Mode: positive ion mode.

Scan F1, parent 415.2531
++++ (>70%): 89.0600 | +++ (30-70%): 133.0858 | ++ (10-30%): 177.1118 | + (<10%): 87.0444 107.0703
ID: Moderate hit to Nonaethylene glycol, OCCOCCOCCOCCOCCOCCOCCOCCOCCO; C18H38O10 as [M+H]+. The formula is firmer than the structure. (Organooxygen compounds). tR 232 s.
Peak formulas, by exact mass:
177.1118 = C8H17O4+
133.0858 = C6H13O3+
107.0703 = C4H11O3+
89.0600 = C4H9O2+
87.0444 = C4H7O2+

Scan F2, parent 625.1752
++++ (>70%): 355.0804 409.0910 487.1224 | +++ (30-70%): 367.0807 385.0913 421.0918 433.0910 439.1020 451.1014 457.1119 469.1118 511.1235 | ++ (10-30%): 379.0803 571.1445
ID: Composition C28H33O16+; not identified further. (p = 1.00). tR 234 s.
Peak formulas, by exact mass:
571.1445 = C28H27O13+
511.1235 = C26H23O11+
487.1224 = C24H23O11+
457.1119 = C23H21O10+
385.0913 = C20H17O8+
367.0807 = C20H15O7+
355.0804 = C19H15O7+

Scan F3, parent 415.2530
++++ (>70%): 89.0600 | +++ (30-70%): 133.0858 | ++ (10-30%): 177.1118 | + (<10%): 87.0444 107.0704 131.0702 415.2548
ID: Tentative: Nonaethylene glycol (C18H38O10, [M+H]+), OCCOCCOCCOCCOCCOCCOCCOCCOCCO, or a close isomer. tR 234 s.
Peak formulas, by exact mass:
415.2548 = C18H39O10+ (precursor)
177.1118 = C8H17O4+
133.0858 = C6H13O3+
131.0702 = C6H11O3+
107.0704 = C4H11O3+
89.0600 = C4H9O2+
87.0444 = C4H7O2+

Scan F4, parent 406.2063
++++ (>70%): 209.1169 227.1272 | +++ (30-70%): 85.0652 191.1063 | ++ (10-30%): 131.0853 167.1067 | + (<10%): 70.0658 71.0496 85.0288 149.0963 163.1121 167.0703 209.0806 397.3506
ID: Composition C18H32NO9+; not identified further. Class: Fatty Acyls. (p = 1.00). tR 234 s.
Peak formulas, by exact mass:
227.1272 = C12H19O4+
209.1169 = C12H17O3+
209.0806 = C11H13O4+
191.1063 = C12H15O2+
167.1067 = C10H15O2+
167.0703 = C9H11O3+
163.1121 = C11H15O+
149.0963 = C10H13O+
131.0853 = C10H11+
85.0652 = C5H9O+
85.0288 = C4H5O2+
71.0496 = C4H7O+

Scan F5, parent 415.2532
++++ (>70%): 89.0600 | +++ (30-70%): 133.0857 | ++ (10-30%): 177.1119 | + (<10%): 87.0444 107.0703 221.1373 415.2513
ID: Tentative: Nonaethylene glycol (C18H38O10, [M+H]+), OCCOCCOCCOCCOCCOCCOCCOCCOCCO, or a close isomer. tR 235 s.
Peak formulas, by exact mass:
415.2513 = C18H39O10+ (precursor)
177.1119 = C8H17O4+
133.0857 = C6H13O3+
107.0703 = C4H11O3+
89.0600 = C4H9O2+
87.0444 = C4H7O2+

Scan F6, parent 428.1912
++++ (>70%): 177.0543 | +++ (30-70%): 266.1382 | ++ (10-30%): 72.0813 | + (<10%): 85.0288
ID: Composition C20H30NO9+; not identified further. (p = 0.94). tR 237 s.
Peak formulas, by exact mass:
266.1382 = C14H20NO4+
177.0543 = C10H9O3+
72.0813 = C4H10N+

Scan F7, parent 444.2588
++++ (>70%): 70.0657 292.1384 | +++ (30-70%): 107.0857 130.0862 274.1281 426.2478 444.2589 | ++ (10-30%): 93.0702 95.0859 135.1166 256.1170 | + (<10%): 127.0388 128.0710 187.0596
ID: Composition C22H38NO8+; not identified further. (p = 0.92). tR 239 s.
Peak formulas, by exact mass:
444.2589 = C22H38NO8+ (precursor)
426.2478 = C22H36NO7+
292.1384 = C12H22NO7+
274.1281 = C12H20NO6+
187.0596 = C8H11O5+
135.1166 = C10H15+
130.0862 = C6H12NO2+
128.0710 = C6H10NO2+
127.0388 = C6H7O3+
107.0857 = C8H11+
95.0859 = C7H11+
93.0702 = C7H9+
70.0657 = C4H8N+

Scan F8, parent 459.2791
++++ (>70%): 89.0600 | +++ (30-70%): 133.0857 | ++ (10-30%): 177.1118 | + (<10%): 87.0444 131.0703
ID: Composition C20H43O11+; not identified further. Class: Organooxygen compounds. (p = 0.99). tR 241 s.
Peak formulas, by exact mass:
177.1118 = C8H17O4+
133.0857 = C6H13O3+
89.0600 = C4H9O2+
87.0444 = C4H7O2+

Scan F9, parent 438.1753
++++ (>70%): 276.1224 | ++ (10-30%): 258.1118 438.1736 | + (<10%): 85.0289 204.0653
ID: Likely formula C21H27NO9 ([M+H]+, ion C21H28NO9+). Class: Quinolines and derivatives. (p = 0.96). tR 242 s.
Peak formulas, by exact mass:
438.1736 = C21H28NO9+ (precursor)
276.1224 = C15H18NO4+
258.1118 = C15H16NO3+
204.0653 = C11H10NO3+

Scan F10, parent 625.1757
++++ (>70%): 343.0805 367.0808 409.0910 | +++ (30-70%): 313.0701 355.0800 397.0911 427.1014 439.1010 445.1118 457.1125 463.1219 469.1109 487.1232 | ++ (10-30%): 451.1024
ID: Composition C28H33O16+; not identified further. (p = 1.00). tR 243 s.
Peak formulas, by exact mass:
487.1232 = C24H23O11+
457.1125 = C23H21O10+
427.1014 = C22H19O9+
397.0911 = C21H17O8+
367.0808 = C20H15O7+
343.0805 = C18H15O7+
313.0701 = C17H13O6+

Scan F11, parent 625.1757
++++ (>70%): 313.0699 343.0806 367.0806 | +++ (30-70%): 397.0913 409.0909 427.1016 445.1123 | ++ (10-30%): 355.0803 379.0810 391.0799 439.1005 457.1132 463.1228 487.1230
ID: Composition C28H33O16+; not identified further. Class: Flavonoids. (p = 1.00). tR 245 s.
Peak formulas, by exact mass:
487.1230 = C24H23O11+
463.1228 = C22H23O11+
457.1132 = C23H21O10+
445.1123 = C22H21O10+
427.1016 = C22H19O9+
397.0913 = C21H17O8+
367.0806 = C20H15O7+
343.0806 = C18H15O7+
313.0699 = C17H13O6+

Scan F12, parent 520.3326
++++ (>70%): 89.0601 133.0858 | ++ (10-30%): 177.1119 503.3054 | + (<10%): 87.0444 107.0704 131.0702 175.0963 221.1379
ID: Level 2: undecaethylene glycol | C22H46O12 | [M+NH4]+ | OCCOCCOCCOCCOCCOCCOCCOCCOCCOCCOCCO. tR 245 s.
Peak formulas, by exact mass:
503.3054 = C22H47O12+
221.1379 = C10H21O5+ from *CCOCCOCCOCCOCCO
177.1119 = C8H17O4+ from *CCOCCOCCOCCO
175.0963 = C8H15O4+
133.0858 = C6H13O3+ from *CCOCCOCCO
131.0702 = C6H11O3+
89.0601 = C4H9O2+ from *CCOCCO
87.0444 = C4H7O2+

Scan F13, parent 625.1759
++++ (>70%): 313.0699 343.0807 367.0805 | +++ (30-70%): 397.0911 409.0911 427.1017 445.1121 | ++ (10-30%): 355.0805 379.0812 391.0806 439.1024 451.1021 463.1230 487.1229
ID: Composition C28H33O16+; not identified further. (p = 1.00). tR 246 s.
Peak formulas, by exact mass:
487.1229 = C24H23O11+
463.1230 = C22H23O11+
445.1121 = C22H21O10+
427.1017 = C22H19O9+
397.0911 = C21H17O8+
367.0805 = C20H15O7+
355.0805 = C19H15O7+
343.0807 = C18H15O7+
313.0699 = C17H13O6+

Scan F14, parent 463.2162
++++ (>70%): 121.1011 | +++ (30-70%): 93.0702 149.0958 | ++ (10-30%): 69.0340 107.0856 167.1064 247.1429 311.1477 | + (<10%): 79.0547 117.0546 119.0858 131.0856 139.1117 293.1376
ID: Composition C21H35O11+; not identified further. (p = 0.96). tR 247 s.
Peak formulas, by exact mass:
167.1064 = C10H15O2+
149.0958 = C10H13O+
139.1117 = C9H15O+
131.0856 = C10H11+
121.1011 = C9H13+
119.0858 = C9H11+
117.0546 = C5H9O3+
107.0856 = C8H11+
93.0702 = C7H9+
79.0547 = C6H7+
69.0340 = C4H5O+

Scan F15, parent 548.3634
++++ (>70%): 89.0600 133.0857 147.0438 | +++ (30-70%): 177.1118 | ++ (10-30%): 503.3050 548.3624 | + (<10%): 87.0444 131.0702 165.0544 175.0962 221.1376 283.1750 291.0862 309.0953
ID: Likely formula C24H50O12 ([M+NH4]+, ion C24H54NO12+). Class: Organooxygen compounds. (p = 0.92). tR 247 s.
Peak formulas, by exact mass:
548.3624 = C24H54NO12+ (precursor)
503.3050 = C22H47O12+
221.1376 = C10H21O5+
177.1118 = C8H17O4+
147.0438 = C9H7O2+
133.0857 = C6H13O3+
131.0702 = C6H11O3+
89.0600 = C4H9O2+
87.0444 = C4H7O2+
Chance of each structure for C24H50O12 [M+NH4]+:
CCOCCOCCOCCOCCOCCOCCOCCOCCOCCOCCOCCO (in silico) (0.11)
something else (0.89)

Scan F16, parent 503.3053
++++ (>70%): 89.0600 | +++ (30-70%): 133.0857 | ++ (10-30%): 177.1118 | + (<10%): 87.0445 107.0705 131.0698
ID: Neutral formula C22H46O12 ([M+H]+); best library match undecaethylene glycol, SMILES OCCOCCOCCOCCOCCOCCOCCOCCOCCOCCOCCO. Stereochemistry is not determined. Class: Organic oxygen compounds > Organooxygen compounds. May be an in-source fragment of F15. tR 247 s.
Peak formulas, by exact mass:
177.1118 = C8H17O4+ from *CCOCCOCCOCCO
133.0857 = C6H13O3+ from *CCOCCOCCO
131.0698 = C6H11O3+
107.0705 = C4H11O3+ from *OCCOCCO
89.0600 = C4H9O2+ from *CCOCCO
87.0445 = C4H7O2+

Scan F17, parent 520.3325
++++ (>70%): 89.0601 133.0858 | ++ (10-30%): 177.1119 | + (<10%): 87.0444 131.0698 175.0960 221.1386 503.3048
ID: [M+NH4]+ of undecaethylene glycol (C22H46O12); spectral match. OCCOCCOCCOCCOCCOCCOCCOCCOCCOCCOCCO. Compound class: Organic oxygen compounds / Organooxygen compounds. tR 248 s.
Peak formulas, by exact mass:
221.1386 = C10H21O5+ from *CCOCCOCCOCCOCCO
177.1119 = C8H17O4+ from *CCOCCOCCOCCO
175.0960 = C8H15O4+
133.0858 = C6H13O3+ from *CCOCCOCCO
131.0698 = C6H11O3+
89.0601 = C4H9O2+ from *CCOCCO
87.0444 = C4H7O2+

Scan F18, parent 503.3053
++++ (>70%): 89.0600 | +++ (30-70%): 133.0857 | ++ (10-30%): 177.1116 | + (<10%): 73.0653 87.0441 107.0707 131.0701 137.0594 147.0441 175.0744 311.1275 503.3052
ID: Level 2: undecaethylene glycol | C22H46O12 | [M+H]+ | OCCOCCOCCOCCOCCOCCOCCOCCOCCOCCOCCO. (Organic oxygen compounds / Organooxygen compounds) May be an in-source fragment of F15. tR 248 s.
Peak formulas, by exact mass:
503.3052 = C22H47O12+ (precursor)
177.1116 = C8H17O4+ from *CCOCCOCCOCCO
133.0857 = C6H13O3+ from *CCOCCOCCO
131.0701 = C6H11O3+
107.0707 = C4H11O3+ from *OCCOCCO
89.0600 = C4H9O2+ from *CCOCCO
87.0441 = C4H7O2+

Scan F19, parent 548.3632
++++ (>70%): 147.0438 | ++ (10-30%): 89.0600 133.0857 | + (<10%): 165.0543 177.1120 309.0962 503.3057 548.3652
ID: Likely formula C24H50O12 ([M+NH4]+, ion C24H54NO12+). Class: Organooxygen compounds. (p = 0.92). tR 248 s.
Peak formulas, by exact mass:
548.3652 = C24H54NO12+ (precursor)
177.1120 = C8H17O4+
147.0438 = C9H7O2+
133.0857 = C6H13O3+
89.0600 = C4H9O2+
Chance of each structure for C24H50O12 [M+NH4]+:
CCOCCOCCOCCOCCOCCOCCOCCOCCOCCOCCOCCO (in silico) (0.11)
something else (0.89)

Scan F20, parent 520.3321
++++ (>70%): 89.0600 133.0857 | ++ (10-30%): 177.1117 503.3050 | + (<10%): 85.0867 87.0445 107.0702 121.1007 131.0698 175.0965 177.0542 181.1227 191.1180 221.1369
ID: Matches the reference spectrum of undecaethylene glycol. Formula C22H46O12, ion [M+NH4]+, structure OCCOCCOCCOCCOCCOCCOCCOCCOCCOCCOCCO. Regioisomers cannot be ruled out by MS2. tR 249 s.
Peak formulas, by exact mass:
503.3050 = C22H47O12+
177.1117 = C8H17O4+ from *CCOCCOCCOCCO
175.0965 = C8H15O4+
133.0857 = C6H13O3+ from *CCOCCOCCO
131.0698 = C6H11O3+
89.0600 = C4H9O2+ from *CCOCCO
87.0445 = C4H7O2+

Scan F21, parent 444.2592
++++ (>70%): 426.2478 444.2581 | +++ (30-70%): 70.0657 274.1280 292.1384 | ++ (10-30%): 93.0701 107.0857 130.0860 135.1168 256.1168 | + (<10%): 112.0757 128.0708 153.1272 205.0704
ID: Composition C22H38NO8+; not identified further. (p = 0.92). tR 249 s.
Peak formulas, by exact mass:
444.2581 = C22H38NO8+ (precursor)
426.2478 = C22H36NO7+
292.1384 = C12H22NO7+
274.1280 = C12H20NO6+
205.0704 = C8H13O6+
153.1272 = C10H17O+
135.1168 = C10H15+
130.0860 = C6H12NO2+
128.0708 = C6H10NO2+
112.0757 = C6H10NO+
107.0857 = C8H11+
93.0701 = C7H9+
70.0657 = C4H8N+

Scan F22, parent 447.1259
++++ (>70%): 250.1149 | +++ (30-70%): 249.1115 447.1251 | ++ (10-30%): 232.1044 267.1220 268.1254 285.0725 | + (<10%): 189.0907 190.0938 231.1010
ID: Not annotated. tR 249 s.

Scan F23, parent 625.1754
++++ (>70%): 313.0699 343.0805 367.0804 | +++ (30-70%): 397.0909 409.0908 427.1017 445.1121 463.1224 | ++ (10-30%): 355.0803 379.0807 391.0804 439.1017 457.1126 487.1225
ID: Composition C28H33O16+; not identified further. (p = 1.00). tR 250 s.
Peak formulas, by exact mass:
487.1225 = C24H23O11+
463.1224 = C22H23O11+
457.1126 = C23H21O10+
445.1121 = C22H21O10+
427.1017 = C22H19O9+
397.0909 = C21H17O8+
367.0804 = C20H15O7+
343.0805 = C18H15O7+

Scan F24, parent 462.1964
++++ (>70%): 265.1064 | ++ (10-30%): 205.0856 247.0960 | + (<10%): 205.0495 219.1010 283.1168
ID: Likely formula C20H28O11 ([M+NH4]+, ion C20H32NO11+). (p = 0.99). tR 251 s.
Peak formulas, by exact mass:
265.1064 = C14H17O5+
247.0960 = C14H15O4+
205.0856 = C12H13O3+
205.0495 = C11H9O4+

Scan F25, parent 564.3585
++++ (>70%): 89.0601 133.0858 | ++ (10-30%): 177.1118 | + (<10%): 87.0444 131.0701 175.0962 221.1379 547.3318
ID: Putatively dodecaethylene glycol (C24H50O13, [M+NH4]+): OCCOCCOCCOCCOCCOCCOCCOCCOCCOCCOCCOCCO. tR 252 s.
Peak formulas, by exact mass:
547.3318 = C24H51O13+
221.1379 = C10H21O5+ from *CCOCCOCCOCCOCCO
177.1118 = C8H17O4+ from *CCOCCOCCOCCO
175.0962 = C8H15O4+
133.0858 = C6H13O3+ from *CCOCCOCCO
131.0701 = C6H11O3+
89.0601 = C4H9O2+ from *CCOCCO
87.0444 = C4H7O2+

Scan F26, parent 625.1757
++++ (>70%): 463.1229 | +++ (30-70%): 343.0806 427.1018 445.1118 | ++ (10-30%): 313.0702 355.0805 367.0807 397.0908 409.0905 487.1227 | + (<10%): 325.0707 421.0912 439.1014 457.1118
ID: Composition C28H33O16+; not identified further. (p = 1.00). tR 252 s.
Peak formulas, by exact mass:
487.1227 = C24H23O11+
463.1229 = C22H23O11+
457.1118 = C23H21O10+
427.1018 = C22H19O9+
367.0807 = C20H15O7+
355.0805 = C19H15O7+
343.0806 = C18H15O7+
325.0707 = C18H13O6+
313.0702 = C17H13O6+

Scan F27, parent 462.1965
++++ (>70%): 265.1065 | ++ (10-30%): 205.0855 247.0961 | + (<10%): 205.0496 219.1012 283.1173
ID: Likely formula C20H28O11 ([M+NH4]+, ion C20H32NO11+). (p = 0.99). tR 253 s.
Peak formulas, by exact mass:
265.1065 = C14H17O5+
247.0961 = C14H15O4+
205.0855 = C12H13O3+
205.0496 = C11H9O4+

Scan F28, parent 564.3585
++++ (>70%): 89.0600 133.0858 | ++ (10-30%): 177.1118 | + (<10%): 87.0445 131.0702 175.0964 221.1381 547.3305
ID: Neutral formula C24H50O13 ([M+NH4]+); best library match dodecaethylene glycol, SMILES C(COCCO)OCCOCCOCCOCCOCCOCCOCCOCCOCCOCCO. Regioisomers cannot be ruled out by MS2. Class: Organooxygen compounds. tR 254 s.
Peak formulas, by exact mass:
221.1381 = C10H21O5+ from *CCOCCOCCOCCOCCO
177.1118 = C8H17O4+ from *CCOCCOCCOCCO
175.0964 = C8H15O4+
133.0858 = C6H13O3+ from *CCOCCOCCO
131.0702 = C6H11O3+
89.0600 = C4H9O2+ from *CCOCCO
87.0445 = C4H7O2+

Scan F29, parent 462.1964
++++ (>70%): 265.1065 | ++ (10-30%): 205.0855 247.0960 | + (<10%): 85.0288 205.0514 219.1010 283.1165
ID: Likely formula C20H28O11 ([M+NH4]+, ion C20H32NO11+). (p = 0.99). tR 254 s.
Peak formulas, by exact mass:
265.1065 = C14H17O5+
247.0960 = C14H15O4+
205.0855 = C12H13O3+

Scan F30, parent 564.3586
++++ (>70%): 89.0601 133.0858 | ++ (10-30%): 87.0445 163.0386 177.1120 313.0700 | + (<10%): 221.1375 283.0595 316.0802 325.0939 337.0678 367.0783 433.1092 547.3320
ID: Level 3: C24H50O13 | [M+NH4]+ | dodecaethylene glycol or isomer | OCCOCCOCCOCCOCCOCCOCCOCCOCCOCCOCCOCCO. (Organic oxygen compounds / Organooxygen compounds). tR 255 s.
Peak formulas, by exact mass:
547.3320 = C24H51O13+
177.1120 = C8H17O4+
133.0858 = C6H13O3+
89.0601 = C4H9O2+
87.0445 = C4H7O2+

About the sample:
Source: Citrus limonia
Mass spectrometer: Orbitrap Fusion
Study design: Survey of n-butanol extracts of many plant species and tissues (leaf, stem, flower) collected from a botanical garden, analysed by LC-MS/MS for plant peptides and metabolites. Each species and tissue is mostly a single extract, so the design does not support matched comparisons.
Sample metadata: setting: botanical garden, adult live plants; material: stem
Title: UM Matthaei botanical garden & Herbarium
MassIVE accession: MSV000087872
